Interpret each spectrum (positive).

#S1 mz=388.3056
15-50%: 57.070 [C4H9+] 67.055 [C5H7+] 69.070 [C5H9+] 71.049 [C4H7O+] 81.070 [C6H9+] 83.086 [C6H11+] 93.070 [C7H9+] 95.086 [C7H11+] 97.101 [C7H13+] 109.101 [C8H13+] 115.075 [C6H11O2+] 121.101 [C9H13+] 145.102 [C11H13+] 159.081 [C11H11O+] 177.113 193.123 [C12H17O2+] 285.039 335.294 339.050 371.228 | >50%: 89.060 133.086
Result: Ion C21H42NO5+, likely [M+NH4]+ of C21H38O5; structure open. (p = 0.91). tR 219 s.

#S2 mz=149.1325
<4%: 65.039 [C5H5+] 76.925 | 4-15%: 67.935 88.023 95.031 95.086 [C7H11+] 109.076 110.084 121.102 [C9H13+] 123.924 126.972 | 15-50%: 67.054 [C5H7+] 79.054 [C6H7+] 81.070 [C6H9+] 86.026 87.044 93.070 [C7H9+] 105.034 107.085 [C8H11+] 121.029 122.019 | >50%: 149.133 [C11H17+ (precursor)]
Result: The ion is C11H17+. (p = 1.00). tR 215 s.

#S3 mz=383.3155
15-50%: 69.070 [C5H9+] 79.055 [C6H7+] 97.102 [C7H13+] 99.081 [C6H11O+] 105.070 [C8H9+] 119.086 [C9H11+] 125.097 191.107 [C12H15O2+] 365.241 | >50%: 57.071 [C4H9+] 67.055 [C5H7+] 81.070 [C6H9+] 83.086 [C6H11+] 93.070 [C7H9+] 95.085 [C7H11+] 107.086 [C8H11+] 109.102 [C8H13+] 121.102 [C9H13+] 135.117 [C10H15+] 173.097 [C12H13O+] 347.297 365.304 [C23H41O3+]
Result: The ion is C23H43O4+. (p = 0.99). tR 217 s.

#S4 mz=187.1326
<4%: 55.055 71.049 85.065 91.054 93.070 110.104 111.080 | 4-15%: 59.050 [C3H7O+] 81.070 [C6H9+] 83.086 [C6H11+] 95.085 [C7H11+] 119.085 [C9H11+] 137.096 [C9H13O+] 155.107 [C9H15O2+] | 15-50%: 173.117 [C9H17O3+] | >50%: 67.055 [C5H7+] 109.101 [C8H13+]
Result: Ion C10H19O3+, likely [M+H]+ of C10H18O3; structure open. (p = 0.99). tR 213 s.
Ranked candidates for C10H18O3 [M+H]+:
  Methyl 9-oxononanoate, COC(=O)CCCCCCCC=O 33%
  none of these 67%

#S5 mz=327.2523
15-50%: 67.055 [C5H7+] 69.070 [C5H9+] 79.054 [C6H7+] 83.086 [C6H11+] 89.060 93.070 [C7H9+] 95.086 [C7H11+] 97.101 [C7H13+] 107.086 [C8H11+] 111.081 [C7H11O+] 113.096 119.086 [C9H11+] 121.101 [C9H13+] 125.096 [C8H13O+] 135.117 [C10H15+] 147.117 [C11H15+] 149.133 [C11H17+] 165.127 [C11H17O+] 173.117 | >50%: 81.070 [C6H9+] 109.101 [C8H13+] 277.216 [C18H29O2+]
Result: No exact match. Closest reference: FA 18:1;O methyl ester ([M+H-H2O]+ 295.2632), shifted by +31.9898 (+O2). Ion formula C19H35O4+. Probably two more oxygens; the site is not known. Treat the relationship as a lead only. tR 214 s.

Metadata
Source given for the study: environmental samples
MS platform: Q Exactive
Preparation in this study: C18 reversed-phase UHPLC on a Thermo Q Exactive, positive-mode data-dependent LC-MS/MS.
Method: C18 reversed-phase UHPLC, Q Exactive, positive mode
Project: EMP 500 Metabolomics
